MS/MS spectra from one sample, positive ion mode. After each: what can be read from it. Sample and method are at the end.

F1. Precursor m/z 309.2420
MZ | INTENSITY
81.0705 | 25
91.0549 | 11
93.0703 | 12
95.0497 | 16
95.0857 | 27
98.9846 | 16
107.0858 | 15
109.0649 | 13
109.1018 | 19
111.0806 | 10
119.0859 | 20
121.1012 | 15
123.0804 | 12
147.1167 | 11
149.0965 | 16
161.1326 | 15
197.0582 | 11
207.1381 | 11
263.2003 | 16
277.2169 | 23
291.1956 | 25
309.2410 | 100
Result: Composition C19H33O3+; not identified further. Confidence 0.99. tR 9.6 min.
Annotated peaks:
  81.0705 C6H9+
  91.0549 C7H7+
  93.0703 C7H9+
  95.0497 C6H7O+
  95.0857 C7H11+
  107.0858 C8H11+
  109.0649 C7H9O+
  109.1018 C8H13+
  111.0806 C7H11O+
  119.0859 C9H11+
  121.1012 C9H13+
  123.0804 C8H11O+
  147.1167 C11H15+
  149.0965 C10H13O+
  161.1326 C12H17+
  207.1381 C13H19O2+
  263.2003 C17H27O2+ loss of C2H6O
  277.2169 C18H29O2+ loss of CH4O
  309.2410 C19H33O3+ precursor

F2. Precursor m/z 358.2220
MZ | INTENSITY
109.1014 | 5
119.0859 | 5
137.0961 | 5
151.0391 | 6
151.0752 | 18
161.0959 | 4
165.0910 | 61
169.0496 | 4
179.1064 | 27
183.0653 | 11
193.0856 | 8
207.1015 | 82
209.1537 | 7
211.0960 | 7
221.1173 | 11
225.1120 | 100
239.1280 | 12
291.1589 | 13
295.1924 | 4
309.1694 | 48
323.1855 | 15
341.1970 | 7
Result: Ion C18H32NO6+, likely [M+NH4]+ of C18H28O6; structure open. Confidence 0.99. tR 9.3 min.
Annotated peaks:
  109.1014 C8H13+
  119.0859 C9H11+
  137.0961 C9H13O+
  151.0391 C8H7O3+
  151.0752 C9H11O2+
  165.0910 C10H13O2+
  169.0496 C8H9O4+
  179.1064 C11H15O2+
  183.0653 C9H11O4+
  193.0856 C11H13O3+
  209.1537 C13H21O2+
  211.0960 C11H15O4+
  225.1120 C12H17O4+
  239.1280 C13H19O4+
  291.1589 C17H23O4+ loss of CH9NO2
  309.1694 C17H25O5+ loss of CH7NO
  323.1855 C18H27O5+ loss of H2O + NH3
  341.1970 C18H29O6+ loss of NH3

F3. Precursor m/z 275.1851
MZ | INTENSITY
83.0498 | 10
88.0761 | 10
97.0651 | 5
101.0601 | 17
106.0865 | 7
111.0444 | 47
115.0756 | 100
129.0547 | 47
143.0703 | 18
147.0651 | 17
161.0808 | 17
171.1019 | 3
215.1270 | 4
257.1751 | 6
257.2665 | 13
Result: Ion C14H27O5+, likely [M+H]+ of C14H26O5; structure open. Confidence 0.97. tR 8.6 min.
Annotated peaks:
  83.0498 C5H7O+
  97.0651 C6H9O+
  101.0601 C5H9O2+
  111.0444 C6H7O2+
  115.0756 C6H11O2+
  129.0547 C6H9O3+
  143.0703 C7H11O3+
  147.0651 C6H11O4+
  161.0808 C7H13O4+
  257.1751 C14H25O4+ loss of H2O

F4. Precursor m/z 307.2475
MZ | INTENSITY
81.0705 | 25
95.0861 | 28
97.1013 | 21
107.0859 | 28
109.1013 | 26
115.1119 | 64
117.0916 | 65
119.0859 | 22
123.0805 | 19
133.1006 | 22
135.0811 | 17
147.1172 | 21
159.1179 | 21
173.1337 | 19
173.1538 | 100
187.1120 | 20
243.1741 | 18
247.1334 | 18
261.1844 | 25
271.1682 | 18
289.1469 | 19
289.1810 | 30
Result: Ion C16H35O5+, likely [M+H]+ of C16H34O5; structure open. Class: Organooxygen compounds. Confidence 0.95. tR 9.1 min.
Ranked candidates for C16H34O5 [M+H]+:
  CCCCOCC(C)OCC(C)OCC(C)OCC(C)O: 9%
  2-[2-[2-(2-butoxypropoxy)propoxy]propoxy]propan-1-ol, CCCCOC(C)COC(C)COC(C)COC(C)CO: 3%
  none of these: 88%
Annotated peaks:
  81.0705 C6H9+
  95.0861 C7H11+
  97.1013 C7H13+
  107.0859 C8H11+
  109.1013 C8H13+
  115.1119 C7H15O+
  117.0916 C6H13O2+
  119.0859 C9H11+
  123.0805 C8H11O+
  133.1006 C10H13+
  135.0811 C9H11O+
  147.1172 C11H15+
  159.1179 C12H15+
  173.1538 C10H21O2+

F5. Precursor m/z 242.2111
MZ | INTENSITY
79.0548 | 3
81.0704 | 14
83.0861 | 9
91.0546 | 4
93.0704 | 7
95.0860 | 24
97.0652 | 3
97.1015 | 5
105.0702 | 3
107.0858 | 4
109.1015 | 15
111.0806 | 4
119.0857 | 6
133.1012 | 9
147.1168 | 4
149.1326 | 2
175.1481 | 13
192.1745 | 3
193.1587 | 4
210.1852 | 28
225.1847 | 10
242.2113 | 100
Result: Composition C14H28NO2+; not identified further. Confidence 1.00. tR 9.4 min.
Annotated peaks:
  79.0548 C6H7+
  81.0704 C6H9+
  83.0861 C6H11+
  91.0546 C7H7+
  93.0704 C7H9+
  95.0860 C7H11+
  97.0652 C6H9O+
  97.1015 C7H13+
  105.0702 C8H9+
  107.0858 C8H11+
  109.1015 C8H13+
  111.0806 C7H11O+
  119.0857 C9H11+
  133.1012 C10H13+
  147.1168 C11H15+ loss of C3H13NO2
  149.1326 C11H17+ loss of C3H11NO2
  175.1481 C13H19+ loss of CH9NO2
  192.1745 C13H22N+ loss of CH6O2
  193.1587 C13H21O+ loss of CH7NO
  210.1852 C13H24NO+ loss of CH4O
  225.1847 C14H25O2+ loss of NH3
  242.2113 C14H28NO2+ precursor

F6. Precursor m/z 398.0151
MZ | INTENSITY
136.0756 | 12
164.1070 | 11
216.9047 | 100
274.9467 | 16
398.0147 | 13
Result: Ion C17H18BrClNO3+, likely [M+H]+ of C17H17BrClNO3; structure open. Class: Benzene and substituted derivatives. Confidence 0.98. tR 9.2 min.
Annotated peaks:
  136.0756 C8H10NO+
  164.1070 C10H14NO+
  216.9047 C7H3BrClO+
  274.9467 C10H9BrClO2+
  398.0147 C17H18BrClNO3+ precursor

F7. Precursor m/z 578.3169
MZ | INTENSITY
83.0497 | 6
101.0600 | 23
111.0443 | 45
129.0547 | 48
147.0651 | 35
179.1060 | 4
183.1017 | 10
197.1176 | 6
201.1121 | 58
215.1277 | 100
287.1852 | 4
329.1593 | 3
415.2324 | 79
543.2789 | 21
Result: Ion C27H48NO12+, likely [M+NH4]+ of C27H44O12; structure open. Confidence 0.97. tR 9.3 min.
Annotated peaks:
  83.0497 C5H7O+
  101.0600 C5H9O2+
  111.0443 C6H7O2+
  129.0547 C6H9O3+
  147.0651 C6H11O4+
  183.1017 C10H15O3+
  197.1176 C11H17O3+
  201.1121 C10H17O4+
  215.1277 C11H19O4+
  415.2324 C21H35O8+

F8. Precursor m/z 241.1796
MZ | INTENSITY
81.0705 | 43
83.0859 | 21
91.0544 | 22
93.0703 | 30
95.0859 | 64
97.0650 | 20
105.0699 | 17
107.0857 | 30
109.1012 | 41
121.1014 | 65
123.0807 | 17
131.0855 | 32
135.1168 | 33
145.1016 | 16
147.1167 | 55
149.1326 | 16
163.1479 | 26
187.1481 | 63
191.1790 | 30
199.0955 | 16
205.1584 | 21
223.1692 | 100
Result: Ion C14H25O3+, likely [M+H]+ of C14H24O3; structure open. Confidence 0.77. tR 9.1 min.
Annotated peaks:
  81.0705 C6H9+
  83.0859 C6H11+
  91.0544 C7H7+
  93.0703 C7H9+
  95.0859 C7H11+
  97.0650 C6H9O+
  105.0699 C8H9+
  107.0857 C8H11+
  109.1012 C8H13+
  121.1014 C9H13+
  123.0807 C8H11O+
  131.0855 C10H11+
  135.1168 C10H15+
  145.1016 C11H13+ loss of C3H12O3
  147.1167 C11H15+ loss of C3H10O3
  149.1326 C11H17+ loss of C3H8O3
  163.1479 C12H19+ loss of C2H6O3
  187.1481 C14H19+ loss of 3 H2O
  205.1584 C14H21O+ loss of 2 H2O
  223.1692 C14H23O2+ loss of H2O

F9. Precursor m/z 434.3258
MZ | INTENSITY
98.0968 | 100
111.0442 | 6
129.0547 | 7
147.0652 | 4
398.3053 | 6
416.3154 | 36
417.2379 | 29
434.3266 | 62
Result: Composition C26H44NO4+; not identified further. Confidence 1.00. tR 9.9 min.
Annotated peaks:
  98.0968 C6H12N+
  111.0442 C6H7O2+
  129.0547 C6H9O3+
  398.3053 C26H40NO2+ loss of 2 H2O
  416.3154 C26H42NO3+ loss of H2O
  434.3266 C26H44NO4+ precursor

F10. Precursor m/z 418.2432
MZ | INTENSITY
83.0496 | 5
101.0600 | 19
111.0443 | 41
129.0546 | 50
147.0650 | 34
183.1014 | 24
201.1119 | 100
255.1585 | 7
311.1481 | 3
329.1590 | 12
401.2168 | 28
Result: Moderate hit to (AA-BD)2 cylic, C1CCC(=O)OCCCCOC(=O)CCCCC(=O)OCCCCOC(=O)C1; C20H32O8 as [M+NH4]+. The formula is firmer than the structure. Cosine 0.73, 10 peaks. tR 9.5 min.
Annotated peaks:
  83.0496 C5H7O+
  101.0600 C5H9O2+
  111.0443 C6H7O2+
  129.0546 C6H9O3+
  147.0650 C6H11O4+
  183.1014 C10H15O3+
  201.1119 C10H17O4+
  255.1585 C14H23O4+
  401.2168 C20H33O8+ loss of NH3

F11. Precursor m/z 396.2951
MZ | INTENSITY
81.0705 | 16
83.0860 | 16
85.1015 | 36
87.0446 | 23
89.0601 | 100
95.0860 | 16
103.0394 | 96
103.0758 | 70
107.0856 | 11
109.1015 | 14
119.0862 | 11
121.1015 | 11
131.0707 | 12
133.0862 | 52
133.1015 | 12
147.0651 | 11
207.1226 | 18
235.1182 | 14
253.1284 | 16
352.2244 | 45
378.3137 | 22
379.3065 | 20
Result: Ion C19H42NO7+, likely [M+NH4]+ of C19H38O7; structure open. Class: Carboxylic acids and derivatives. Confidence 0.97. tR 10.0 min.
Annotated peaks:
  81.0705 C6H9+
  83.0860 C6H11+
  85.1015 C6H13+
  87.0446 C4H7O2+
  89.0601 C4H9O2+
  95.0860 C7H11+
  103.0394 C4H7O3+
  103.0758 C5H11O2+
  107.0856 C8H11+
  109.1015 C8H13+
  119.0862 C9H11+
  121.1015 C9H13+
  131.0707 C6H11O3+
  133.0862 C6H13O3+
  133.1015 C10H13+
  147.0651 C6H11O4+
  207.1226 C9H19O5+
  253.1284 C10H21O7+

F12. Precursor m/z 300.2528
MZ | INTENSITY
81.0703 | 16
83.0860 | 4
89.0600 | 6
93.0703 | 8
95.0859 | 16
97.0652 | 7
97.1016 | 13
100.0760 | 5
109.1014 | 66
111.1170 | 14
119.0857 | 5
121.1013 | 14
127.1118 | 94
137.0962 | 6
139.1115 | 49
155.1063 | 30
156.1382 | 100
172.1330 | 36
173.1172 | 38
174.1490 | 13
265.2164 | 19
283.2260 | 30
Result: Composition C17H34NO3+; not identified further. Confidence 0.99. tR 10.0 min.
Annotated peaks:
  81.0703 C6H9+
  83.0860 C6H11+
  93.0703 C7H9+
  95.0859 C7H11+
  97.0652 C6H9O+
  97.1016 C7H13+
  100.0760 C5H10NO+
  109.1014 C8H13+
  111.1170 C8H15+
  119.0857 C9H11+
  121.1013 C9H13+
  127.1118 C8H15O+
  137.0962 C9H13O+
  139.1115 C9H15O+
  155.1063 C9H15O2+
  156.1382 C9H18NO+
  172.1330 C9H18NO2+
  173.1172 C9H17O3+
  174.1490 C9H20NO2+
  265.2164 C17H29O2+ loss of H2O + NH3

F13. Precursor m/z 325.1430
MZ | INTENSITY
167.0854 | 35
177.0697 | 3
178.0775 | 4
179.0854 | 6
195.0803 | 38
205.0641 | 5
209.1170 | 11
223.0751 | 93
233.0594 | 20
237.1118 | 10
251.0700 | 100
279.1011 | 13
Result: Composition C20H21O4+; not identified further. Confidence 1.00. tR 10.2 min.
Annotated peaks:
  167.0854 C13H11+
  179.0854 C14H11+
  195.0803 C14H11O+
  205.0641 C15H9O+
  209.1170 C12H17O3+
  223.0751 C15H11O2+
  237.1118 C13H17O4+ loss of C7H4
  251.0700 C16H11O3+ loss of C4H10O
  279.1011 C18H15O3+ loss of C2H6O

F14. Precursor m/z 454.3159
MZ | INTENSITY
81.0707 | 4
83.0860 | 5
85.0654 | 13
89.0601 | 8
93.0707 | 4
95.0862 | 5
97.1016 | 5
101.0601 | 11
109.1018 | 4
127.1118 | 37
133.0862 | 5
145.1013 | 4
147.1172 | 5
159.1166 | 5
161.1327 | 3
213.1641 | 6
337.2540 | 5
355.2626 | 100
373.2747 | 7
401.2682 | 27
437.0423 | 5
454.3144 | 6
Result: Ion C25H44NO6+, likely [M+NH4]+ of C25H40O6; structure open. Confidence 0.98. tR 9.7 min.
Annotated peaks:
  81.0707 C6H9+
  83.0860 C6H11+
  85.0654 C5H9O+
  95.0862 C7H11+
  97.1016 C7H13+
  101.0601 C5H9O2+
  127.1118 C8H15O+
  147.1172 C11H15+
  159.1166 C12H15+
  213.1641 C16H21+
  337.2540 C24H33O+
  355.2626 C24H35O2+ loss of CH9NO4
  373.2747 C24H37O3+ loss of CH7NO3
  401.2682 C25H37O4+ loss of 2 H2O + NH3
  454.3144 C25H44NO6+ precursor

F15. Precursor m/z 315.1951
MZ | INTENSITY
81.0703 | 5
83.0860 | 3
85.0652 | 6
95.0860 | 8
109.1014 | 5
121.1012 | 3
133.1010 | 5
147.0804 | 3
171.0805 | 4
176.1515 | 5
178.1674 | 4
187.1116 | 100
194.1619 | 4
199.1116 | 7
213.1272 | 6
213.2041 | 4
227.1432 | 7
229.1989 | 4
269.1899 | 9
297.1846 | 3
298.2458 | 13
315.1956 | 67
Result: [M+H]+ of C20H26O3. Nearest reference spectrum 1,4a-dimethyl-9-oxo-7-propan-2-yl-3,4,10,10a-tetrahydro-2H-phenanthrene-1-carboxylic acid, CC(C)c1ccc2c(c1)C(=O)CC1C(C)(C(=O)O)CCCC21C; the fit is partial, so an isomer is as likely. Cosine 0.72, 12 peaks. tR 10.1 min.
Annotated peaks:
  147.0804 C10H11O+
  171.0805 C12H11O+
  187.1116 C13H15O+
  199.1116 C14H15O+
  213.1272 C15H17O+
  227.1432 C16H19O+ loss of C4H8O2
  269.1899 C19H25O+ loss of CH2O2
  315.1956 C20H27O3+ precursor

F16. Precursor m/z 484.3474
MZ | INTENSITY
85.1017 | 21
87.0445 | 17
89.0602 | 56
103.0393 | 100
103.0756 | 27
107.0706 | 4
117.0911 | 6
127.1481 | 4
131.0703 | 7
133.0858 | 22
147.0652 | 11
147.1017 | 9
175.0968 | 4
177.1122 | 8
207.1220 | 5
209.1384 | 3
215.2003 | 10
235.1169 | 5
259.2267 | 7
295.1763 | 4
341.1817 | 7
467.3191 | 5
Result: Ion C23H50NO9+, likely [M+NH4]+ of C23H46O9; structure open. Confidence 0.97. tR 10.0 min.
Ranked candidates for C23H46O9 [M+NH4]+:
  CCCCCCCCCOCCOCCOCCOCCOCCOCCOCC(=O)O (in silico): 18%
  none of these: 82%
Annotated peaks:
  85.1017 C6H13+
  87.0445 C4H7O2+
  89.0602 C4H9O2+
  103.0393 C4H7O3+
  103.0756 C5H11O2+
  117.0911 C6H13O2+
  131.0703 C6H11O3+
  133.0858 C6H13O3+
  147.0652 C6H11O4+
  147.1017 C7H15O3+
  177.1122 C8H17O4+
  215.2003 C13H27O2+
  259.2267 C15H31O3+
  341.1817 C14H29O9+

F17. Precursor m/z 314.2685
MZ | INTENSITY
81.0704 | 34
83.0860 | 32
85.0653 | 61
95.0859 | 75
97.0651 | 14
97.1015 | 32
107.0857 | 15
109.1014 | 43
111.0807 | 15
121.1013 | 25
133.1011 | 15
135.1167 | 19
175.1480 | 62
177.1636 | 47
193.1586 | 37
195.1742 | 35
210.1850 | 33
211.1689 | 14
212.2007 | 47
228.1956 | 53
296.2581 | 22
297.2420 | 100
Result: Composition C18H36NO3+; not identified further. Confidence 0.97. tR 10.1 min.
Annotated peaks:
  81.0704 C6H9+
  83.0860 C6H11+
  85.0653 C5H9O+
  95.0859 C7H11+
  97.0651 C6H9O+
  97.1015 C7H13+
  107.0857 C8H11+
  109.1014 C8H13+
  111.0807 C7H11O+
  121.1013 C9H13+
  133.1011 C10H13+
  135.1167 C10H15+
  195.1742 C13H23O+
  210.1850 C13H24NO+
  211.1689 C13H23O2+
  212.2007 C13H26NO+
  228.1956 C13H26NO2+ loss of C5H10O
  296.2581 C18H34NO2+ loss of H2O
  297.2420 C18H33O3+ loss of NH3

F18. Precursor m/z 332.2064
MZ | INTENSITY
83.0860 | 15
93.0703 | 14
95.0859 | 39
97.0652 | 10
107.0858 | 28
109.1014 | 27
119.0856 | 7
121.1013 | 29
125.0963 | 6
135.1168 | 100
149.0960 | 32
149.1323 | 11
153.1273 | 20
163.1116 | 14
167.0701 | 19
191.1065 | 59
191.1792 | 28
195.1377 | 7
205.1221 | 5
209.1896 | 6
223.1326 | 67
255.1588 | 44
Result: Ion C16H30NO6+, likely [M+NH4]+ of C16H26O6; structure open. Confidence 1.00. tR 9.6 min.
Annotated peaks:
  83.0860 C6H11+
  93.0703 C7H9+
  95.0859 C7H11+
  97.0652 C6H9O+
  107.0858 C8H11+
  109.1014 C8H13+
  119.0856 C9H11+
  121.1013 C9H13+
  125.0963 C8H13O+
  135.1168 C10H15+
  149.0960 C10H13O+
  149.1323 C11H17+
  153.1273 C10H17O+
  163.1116 C11H15O+
  167.0701 C9H11O3+
  191.1792 C14H23+
  195.1377 C12H19O2+
  205.1221 C13H17O2+
  209.1896 C14H25O+
  223.1326 C13H19O3+
  255.1588 C14H23O4+ loss of C2H7NO2

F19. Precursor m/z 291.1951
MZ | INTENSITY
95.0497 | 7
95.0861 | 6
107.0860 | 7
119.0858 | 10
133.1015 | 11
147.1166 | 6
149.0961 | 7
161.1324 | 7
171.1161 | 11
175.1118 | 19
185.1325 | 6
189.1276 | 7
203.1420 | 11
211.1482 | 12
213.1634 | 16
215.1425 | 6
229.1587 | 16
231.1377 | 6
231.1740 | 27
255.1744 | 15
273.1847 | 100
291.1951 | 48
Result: Ion C18H27O3+, likely [M+H]+ of C18H26O3; structure open. Confidence 0.97. tR 9.1 min.
Annotated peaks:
  95.0497 C6H7O+
  95.0861 C7H11+
  107.0860 C8H11+
  119.0858 C9H11+
  133.1015 C10H13+
  147.1166 C11H15+
  149.0961 C10H13O+
  161.1324 C12H17+
  171.1161 C13H15+
  175.1118 C12H15O+
  185.1325 C14H17+
  189.1276 C13H17O+
  211.1482 C16H19+ loss of C2H8O3
  213.1634 C16H21+ loss of C2H6O3
  215.1425 C15H19O+ loss of C3H8O2
  229.1587 C16H21O+ loss of C2H6O2
  231.1377 C15H19O2+ loss of C3H8O
  231.1740 C16H23O+ loss of C2H4O2
  255.1744 C18H23O+ loss of 2 H2O
  273.1847 C18H25O2+ loss of H2O
  291.1951 C18H27O3+ precursor

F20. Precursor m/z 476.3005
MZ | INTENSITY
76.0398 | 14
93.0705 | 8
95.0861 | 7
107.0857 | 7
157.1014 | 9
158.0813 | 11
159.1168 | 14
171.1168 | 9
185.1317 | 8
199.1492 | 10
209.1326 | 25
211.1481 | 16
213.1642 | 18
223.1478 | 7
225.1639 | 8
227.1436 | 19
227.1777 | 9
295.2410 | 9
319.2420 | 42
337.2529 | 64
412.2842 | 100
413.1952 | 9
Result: Composition C27H42NO6+; not identified further. Class: Steroids and steroid derivatives. Confidence 1.00. tR 8.8 min.
Annotated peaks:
  76.0398 C2H6NO2+
  93.0705 C7H9+
  95.0861 C7H11+
  107.0857 C8H11+
  157.1014 C12H13+
  158.0813 C7H12NO3+
  159.1168 C12H15+
  171.1168 C13H15+
  199.1492 C15H19+
  209.1326 C16H17+
  211.1481 C16H19+
  213.1642 C16H21+
  223.1478 C17H19+
  225.1639 C17H21+
  227.1436 C16H19O+
  319.2420 C24H31+
  337.2529 C24H33O+
  412.2842 C26H38NO3+ loss of CH2O2 + H2O

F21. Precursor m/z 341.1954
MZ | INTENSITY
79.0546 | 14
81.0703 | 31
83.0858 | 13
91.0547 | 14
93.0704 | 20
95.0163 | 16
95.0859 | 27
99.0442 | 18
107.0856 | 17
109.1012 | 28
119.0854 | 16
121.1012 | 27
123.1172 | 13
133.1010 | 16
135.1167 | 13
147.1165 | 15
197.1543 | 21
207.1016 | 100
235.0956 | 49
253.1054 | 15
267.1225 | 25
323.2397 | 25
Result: Composition C18H29O6+; not identified further. Confidence 0.94. tR 9.9 min.
Annotated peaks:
  79.0546 C6H7+
  81.0703 C6H9+
  83.0858 C6H11+
  91.0547 C7H7+
  93.0704 C7H9+
  95.0859 C7H11+
  99.0442 C5H7O2+
  107.0856 C8H11+
  109.1012 C8H13+
  119.0854 C9H11+
  121.1012 C9H13+
  123.1172 C9H15+
  133.1010 C10H13+
  135.1167 C10H15+
  147.1165 C11H15+
  197.1543 C12H21O2+
  207.1016 C12H15O3+
  267.1225 C14H19O5+ loss of C4H10O

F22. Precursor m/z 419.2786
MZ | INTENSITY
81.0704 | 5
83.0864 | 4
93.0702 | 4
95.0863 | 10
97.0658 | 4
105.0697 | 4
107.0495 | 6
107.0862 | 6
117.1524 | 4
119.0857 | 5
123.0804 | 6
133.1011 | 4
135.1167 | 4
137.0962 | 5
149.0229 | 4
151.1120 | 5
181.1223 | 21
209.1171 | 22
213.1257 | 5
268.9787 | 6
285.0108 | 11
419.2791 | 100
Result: [M+H]+ of C25H38O5: smenopyrone, CCc1oc(C(C)C(O)C(C)C2=C(C)C(=O)C(C)C(C(C)CC)O2)c(C)c(=O)c1C. Confidence 0.96. tR 10.1 min.
Ranked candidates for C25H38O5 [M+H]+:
  smenopyrone, CCc1oc(C(C)C(O)C(C)C2=C(C)C(=O)C(C)C(C(C)CC)O2)c(C)c(=O)c1C: 96%
  none of these: 4%
Annotated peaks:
  81.0704 C6H9+
  83.0864 C6H11+
  93.0702 C7H9+
  95.0863 C7H11+
  97.0658 C6H9O+
  105.0697 C8H9+
  107.0495 C7H7O+
  107.0862 C8H11+
  119.0857 C9H11+
  123.0804 C8H11O+
  133.1011 C10H13+
  135.1167 C10H15+
  137.0962 C9H13O+
  149.0229 C8H5O3+
  151.1120 C10H15O+
  181.1223 C11H17O2+
  209.1171 C12H17O3+
  419.2791 C25H39O5+ precursor

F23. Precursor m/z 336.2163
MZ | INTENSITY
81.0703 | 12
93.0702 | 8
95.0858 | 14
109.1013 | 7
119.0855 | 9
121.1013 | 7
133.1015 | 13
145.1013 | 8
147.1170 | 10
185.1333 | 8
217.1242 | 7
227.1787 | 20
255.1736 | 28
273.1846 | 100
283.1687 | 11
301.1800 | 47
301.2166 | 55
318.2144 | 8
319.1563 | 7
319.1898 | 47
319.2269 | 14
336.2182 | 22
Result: Ion C19H30NO4+, likely [M+NH4]+ of C19H26O4; structure open. Confidence 0.97. tR 9.4 min.
Annotated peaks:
  81.0703 C6H9+
  93.0702 C7H9+
  95.0858 C7H11+
  109.1013 C8H13+
  119.0855 C9H11+
  121.1013 C9H13+
  133.1015 C10H13+
  145.1013 C11H13+
  147.1170 C11H15+
  185.1333 C14H17+
  273.1846 C18H25O2+ loss of CH5NO2
  283.1687 C19H23O2+ loss of 2 H2O + NH3
  301.1800 C19H25O3+ loss of H2O + NH3
  319.1898 C19H27O4+ loss of NH3
  336.2182 C19H30NO4+ precursor

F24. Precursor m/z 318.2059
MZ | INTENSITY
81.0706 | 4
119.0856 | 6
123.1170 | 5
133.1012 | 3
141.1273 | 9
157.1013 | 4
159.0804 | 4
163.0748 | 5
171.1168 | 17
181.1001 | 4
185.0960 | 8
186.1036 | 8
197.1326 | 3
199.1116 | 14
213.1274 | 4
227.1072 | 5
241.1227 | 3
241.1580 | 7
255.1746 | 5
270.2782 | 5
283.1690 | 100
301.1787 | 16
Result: Composition C19H28NO3+; not identified further. Confidence 1.00. tR 9.7 min.
Annotated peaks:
  81.0706 C6H9+
  119.0856 C9H11+
  123.1170 C9H15+
  141.1273 C9H17O+
  163.0748 C10H11O2+
  171.1168 C13H15+
  185.0960 C13H13O+
  199.1116 C14H15O+
  213.1274 C15H17O+
  255.1746 C18H23O+ loss of CH5NO2
  283.1690 C19H23O2+ loss of H2O + NH3

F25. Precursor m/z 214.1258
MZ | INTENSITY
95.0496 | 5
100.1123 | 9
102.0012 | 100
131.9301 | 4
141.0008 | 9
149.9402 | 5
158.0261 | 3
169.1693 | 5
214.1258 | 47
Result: [M+H]+ of C11H19NOS: Octhilinone, CCCCCCCCn1sccc1=O. Confidence 0.91. tR 9.4 min.
Ranked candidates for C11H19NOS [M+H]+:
  Octhilinone, CCCCCCCCn1sccc1=O: 91%
  none of these: 9%
Annotated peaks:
  95.0496 C6H7O+
  100.1123 C6H14N+
  102.0012 C3H4NOS+
  214.1258 C11H20NOS+ precursor

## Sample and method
Source given for the study: environmental samples
MS platform: Q Exactive
Sample metadata: method: C18 reverse phase, Q Exactive; setting: reef; depth (m): 10; extract: solid phase extraction (PPL), methanol elution; material: seawater dissolved organic matter
Title: DOM samples from Aruba 2019
